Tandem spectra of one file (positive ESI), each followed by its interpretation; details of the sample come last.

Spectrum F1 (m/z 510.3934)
57.0705 2 C4H9+
60.0814 3 C3H10N+
86.0971 8 C5H12N+
89.0602 2
104.1075 100 C5H14NO+
125.0002 4 C2H6O4P+
184.0738 16 C5H15NO4P+
215.2394 5
215.2646 3
510.3946 21 C26H57NO6P+ precursor
Interpretation: C26H56NO6P, seen as [M+H]+: LPC O-18:0. Class: ether lysophosphatidylcholine. tR 315 s.

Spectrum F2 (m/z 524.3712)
60.0816 3
60.9067 3
86.0970 11 C5H12N+
104.1074 70 C5H14NO+
125.0002 3
184.0734 100 C5H15NO4P+
215.0661 9
341.3040 3
506.3606 8 C26H53NO6P+
524.3727 16 C26H55NO7P+ precursor
Interpretation: LPC 18:0, C26H54NO7P, [M+H]+; lysophosphatidylcholine by its class-specific fragments. Branching and the place of the chain on the backbone are not determined. tR 288 s.

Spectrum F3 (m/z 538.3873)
60.0815 3
86.0969 10 C5H12N+
104.1074 68 C5H14NO+
125.0001 3
184.0734 100 C5H15NO4P+
355.3229 3
520.3773 9 C27H55NO6P+
538.3868 18 C27H57NO7P+ precursor
Interpretation: LPC 19:0, C27H56NO7P, [M+H]+; lysophosphatidylcholine by its class-specific fragments. tR 328 s.

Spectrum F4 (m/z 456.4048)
60.0815 14 C3H10N+
85.0289 100 C4H5O2+
144.1018 3
397.3307 10
456.4046 71 C27H54NO4+ precursor
Interpretation: Fragments are those of a acylcarnitine. Mass fits CAR 20:0, C27H53NO4, as [M+H]+. The spectrum gives chain length, not branching or attachment site. tR 348 s.

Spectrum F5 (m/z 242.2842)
142.1592 3 C9H20N+
184.2065 1 C12H26N+
186.2218 2 C12H28N+
214.8448 1
242.2845 100 C16H36N+ precursor
Interpretation: Tetrabutylammonium, CCCC[N+](CCCC)(CCCC)CCCC or a close isomer (C16H36N, [M]+). Likely class: Organonitrogen compounds. Confidence 0.90. tR 374 s.
Chance of each structure for C16H36N [M]+: Tetrabutylammonium, CCCC[N+](CCCC)(CCCC)CCCC 42%; none of these 58%

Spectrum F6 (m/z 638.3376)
57.0705 33 C4H9+
60.9818 22
60.9849 14
71.0859 14 C5H11+
89.0602 100
133.0861 70
223.0513 16 C4H17O6P2+
302.2050 19
337.0204 15
393.0894 17 C18H21NO5P2+•
509.1835 41
526.1811 33
582.2505 75
621.3076 19
Interpretation: Composition C33H54NO7P2+; not identified further. Another ion of the same compound would help confirm this. Confidence 0.94. tR 376 s.

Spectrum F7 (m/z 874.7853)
60.9791 27
67.0548 29 C5H7+
69.0705 18 C5H9+
71.0860 18 C5H11+
81.0705 46 C6H9+
83.0860 25 C6H11+
95.0861 46 C7H11+
109.1016 38 C8H13+
184.0739 100 C9H12O4+•
227.2009 19 C14H27O2+
302.1611 27 C14H24NO6+
575.5050 88 C37H67O4+
577.5188 69
601.5172 85
Interpretation: Formula only (level 4): ion C55H104NO6+; adduct uncertain. tR 342 s.

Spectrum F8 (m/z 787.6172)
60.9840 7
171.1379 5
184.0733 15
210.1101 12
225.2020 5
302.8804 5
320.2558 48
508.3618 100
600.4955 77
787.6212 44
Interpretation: Unknown. tR 372 s.

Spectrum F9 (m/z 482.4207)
57.0706 3
60.0815 16 C3H10N+
71.0861 3
85.0289 100 C4H5O2+
89.0604 2
97.1018 2
144.1017 4
321.3157 2
381.8026 2
423.3470 2
482.4207 77 C29H56NO4+ precursor
Interpretation: Lipid: CAR 22:1 (C29H55NO4, [M+H]+). tR 348 s.

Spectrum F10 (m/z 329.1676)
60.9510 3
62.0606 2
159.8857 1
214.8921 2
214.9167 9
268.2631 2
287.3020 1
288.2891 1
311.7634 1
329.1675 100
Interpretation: No confident match or formula. tR 357 s.

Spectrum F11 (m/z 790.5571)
86.0969 8 C5H12N+
89.0604 2
125.0008 3
133.0866 2
184.0733 100 C5H15NO4P+
Interpretation: Ion C42H81NO10P+, likely [M+H]+ of C42H80NO10P; structure open. Likely class: Glycerophospholipids. Confidence 0.94. tR 364 s.

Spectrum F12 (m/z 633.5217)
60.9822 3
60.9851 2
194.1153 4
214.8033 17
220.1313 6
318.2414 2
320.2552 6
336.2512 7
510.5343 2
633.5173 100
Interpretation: Unassigned. tR 314 s.

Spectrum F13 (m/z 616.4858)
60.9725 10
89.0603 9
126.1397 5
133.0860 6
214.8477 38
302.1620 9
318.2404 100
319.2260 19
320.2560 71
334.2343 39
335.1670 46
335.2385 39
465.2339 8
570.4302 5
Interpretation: Not annotated. tR 294 s.

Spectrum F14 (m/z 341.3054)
57.0343 4 C3H5O+
57.0707 23 C4H9+
67.0550 3 C5H7+
69.0707 3 C5H9+
71.0863 20 C5H11+
81.0705 6 C6H9+
83.0862 6 C6H11+
85.1018 14 C6H13+
95.0862 10 C7H11+
97.1017 6 C7H13+
109.1017 6 C8H13+
111.1172 2 C8H15+
123.1169 2 C9H15+
341.3056 100 C21H41O3+ precursor
Interpretation: Composition C21H41O3+; not identified further. Confidence 1.00. tR 299 s.

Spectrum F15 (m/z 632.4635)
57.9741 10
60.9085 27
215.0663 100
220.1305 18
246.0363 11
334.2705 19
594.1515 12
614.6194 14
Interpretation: Unknown. tR 350 s.

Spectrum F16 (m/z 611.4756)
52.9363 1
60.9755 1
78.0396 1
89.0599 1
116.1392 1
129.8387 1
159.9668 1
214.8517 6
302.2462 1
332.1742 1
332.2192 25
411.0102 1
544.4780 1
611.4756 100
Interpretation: No annotation. tR 294 s.

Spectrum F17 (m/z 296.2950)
57.0706 11 C4H9+
69.0705 10 C5H9+
81.0704 9 C6H9+
83.0861 15 C6H11+
95.0859 10 C7H11+
97.1016 12 C7H13+
109.1016 7 C8H13+
111.1171 8 C8H15+
121.1013 8 C9H13+
135.1169 8 C10H15+
149.1324 7 C11H17+
261.2583 9 C19H33+
279.2688 9 C19H35O+
296.2951 100 C19H38NO+ precursor
Interpretation: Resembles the [M+H]+ spectrum of FA 22:1 amide (m/z 338.3417); the precursor differs by -C3H6. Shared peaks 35, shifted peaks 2. That gives C19H37NO ([M+H]+). Likely change: C3H6 fewer (shorter chain). tR 319 s.

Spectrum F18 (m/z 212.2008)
69.0705 16 C5H9+
81.0705 7 C6H9+
83.0861 16 C6H11+
95.0860 12 C7H11+
97.1016 23 C7H13+
100.0761 9 C5H10NO+
111.0808 7 C7H11O+
111.1172 11 C8H15+
114.0917 11 C6H12NO+
121.1014 10
135.1167 8 C10H15+
177.1638 36 C13H21+
195.1744 25 C13H23O+
212.2009 100 C13H26NO+ precursor
Interpretation: Composition C13H26NO+; not identified further. Confidence 1.00. tR 287 s.

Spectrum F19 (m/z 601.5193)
55.0549 44 C4H7+
57.0705 29 C4H9+
67.0548 80 C5H7+
69.0706 55 C5H9+
81.0705 85 C6H9+
83.0860 45 C6H11+
89.0604 59
93.0704 28 C7H9+
95.0859 100 C7H11+
97.1015 25 C7H13+
109.1014 45 C8H13+
121.1012 31 C9H13+
133.0859 39
135.1168 38 C10H15+
Interpretation: Composition C39H69O4+; not identified further. Likely class: Glycerolipids. Confidence 0.99. tR 348 s.

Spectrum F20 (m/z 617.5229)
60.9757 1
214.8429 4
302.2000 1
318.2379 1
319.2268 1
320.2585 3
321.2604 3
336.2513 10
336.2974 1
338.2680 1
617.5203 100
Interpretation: Unassigned. tR 326 s.

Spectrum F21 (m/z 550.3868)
60.0816 3
86.0970 10 C5H12N+
104.1074 67 C5H14NO+
125.0004 4
184.0734 100 C5H15NO4P+
532.3752 8
550.3872 16 C28H57NO7P+ precursor
Interpretation: lysophosphatidylcholine; LPC 20:1; C28H56NO7P; [M+H]+. The chain is known only by its carbons and double bonds. tR 288 s.

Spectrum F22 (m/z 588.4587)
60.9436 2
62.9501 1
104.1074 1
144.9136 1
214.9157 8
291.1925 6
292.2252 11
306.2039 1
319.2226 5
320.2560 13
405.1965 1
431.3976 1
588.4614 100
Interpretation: Unknown. tR 290 s.

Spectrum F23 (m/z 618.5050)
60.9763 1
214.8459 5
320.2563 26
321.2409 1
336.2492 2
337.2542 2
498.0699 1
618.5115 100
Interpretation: No confident match or formula. tR 326 s.

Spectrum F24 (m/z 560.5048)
57.0708 27 C4H9+
67.0550 37 C5H7+
69.0706 29 C5H9+
81.0705 77 C6H9+
83.0862 45 C6H11+
95.0861 77 C7H11+
97.1018 35 C7H13+
109.1016 64 C8H13+
123.1168 39 C9H15+
133.1014 32 C10H13+
161.1326 25 C12H17+
245.2262 95
263.2372 100 C18H31O+
280.2644 40 C18H34NO+
Interpretation: Composition C36H66NO3+; not identified further. Confidence 0.94. tR 335 s.

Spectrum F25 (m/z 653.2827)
57.0706 12 C4H9+
99.0267 30 C5H7S+
147.1163 11
197.0037 6
273.0348 8
329.0969 38
353.0000 18
372.1766 13
385.1604 5
409.0634 31 C16H14FN4O6S+
485.0938 14 C22H18FN4O6S+
541.1575 86 C26H26FN4O6S+
597.2198 100 C30H34FN4O6S+
653.2817 49 C34H42FN4O6S+ precursor
Interpretation: Formula C34H41FN4O6S ([M+H]+), rings plus double bonds: 16. No structure assigned. tR 288 s.

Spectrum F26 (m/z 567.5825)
217.0316 4
284.2949 100 C18H38NO+
507.3654 2
524.1424 2
Interpretation: Composition C36H75N2O2+; not identified further. Confidence 0.98. tR 353 s.

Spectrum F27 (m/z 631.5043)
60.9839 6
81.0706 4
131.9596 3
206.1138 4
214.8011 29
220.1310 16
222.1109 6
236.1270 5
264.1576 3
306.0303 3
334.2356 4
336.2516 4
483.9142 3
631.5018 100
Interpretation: No confident match or formula. tR 353 s.

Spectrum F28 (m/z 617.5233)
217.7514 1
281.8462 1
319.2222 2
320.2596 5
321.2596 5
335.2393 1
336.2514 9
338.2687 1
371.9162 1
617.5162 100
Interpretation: No annotation. tR 338 s.

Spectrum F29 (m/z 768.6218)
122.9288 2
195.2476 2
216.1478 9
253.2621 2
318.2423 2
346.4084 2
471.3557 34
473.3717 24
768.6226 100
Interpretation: Unassigned. tR 302 s.

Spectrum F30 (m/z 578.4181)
57.0705 8 C4H9+
67.0550 5 C5H7+
69.0705 7 C5H9+
71.0862 10 C5H11+
81.0704 10 C6H9+
83.0862 9 C6H11+
86.0970 12 C5H12N+
95.0860 15 C7H11+
97.1016 8 C7H13+
104.1074 73 C5H14NO+
109.1018 8 C8H13+
184.0733 100 C5H15NO4P+
560.4041 7
578.4142 16 C30H61NO7P+ precursor
Interpretation: LPC 22:1, C30H60NO7P, [M+H]+; lysophosphatidylcholine by its class-specific fragments. The chain is known only by its carbons and double bonds. tR 364 s.

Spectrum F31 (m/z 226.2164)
57.0706 8 C4H9+
69.0705 24 C5H9+
83.0861 16 C6H11+
95.0860 12 C7H11+
97.1016 16 C7H13+
100.0761 9 C5H10NO+
109.1015 10 C8H13+
111.1171 11 C8H15+
114.0916 12 C6H12NO+
121.1014 10 C9H13+
135.1169 14
191.1795 30 C14H23+
209.1901 23 C14H25O+
226.2165 100 C14H28NO+ precursor
Interpretation: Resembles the [M+H]+ spectrum of FA 18:1 amide (m/z 282.2791); the precursor differs by -C4H8. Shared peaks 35, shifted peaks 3. Ion C14H28NO+, neutral C14H27NO. Suggests C4H8 fewer (shorter chain). tR 287 s.

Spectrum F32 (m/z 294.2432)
57.0705 45 C4H9+
71.0862 52 C5H11+
81.0703 29 C6H9+
85.0653 73 C5H9O+
99.0807 54 C6H11O+
159.1168 32 C12H15+
161.1320 37
175.1482 31 C13H19+
179.1429 39 C12H19O+
214.7866 50
214.8126 45
259.2055 37
277.2161 100 C18H29O2+
294.2432 83 C18H32NO2+ precursor
Interpretation: Composition C18H32NO2+; not identified further. Confidence 1.00. tR 331 s.

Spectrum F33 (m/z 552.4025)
60.0813 2
86.0969 10 C5H12N+
104.1074 71 C5H14NO+
124.9998 3
184.0733 100 C5H15NO4P+
215.9077 3
369.3368 2
534.3907 9
552.4022 15 C28H59NO7P+ precursor
Interpretation: lysophosphatidylcholine; LPC 20:0; C28H58NO7P; [M+H]+. tR 370 s.

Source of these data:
Organism or sample type: Mus musculus
Instrument: Thermo Q Exactive HF-X Orbitrap
Sample metadata: extract: water/methanol/MTBE liquid-liquid partition; genotype: wild type; method: reversed phase C18 lipidomics, positive/negative switching; material: liver; strain: C57BL/6J; experimental factor(s): p53 +/+
Study: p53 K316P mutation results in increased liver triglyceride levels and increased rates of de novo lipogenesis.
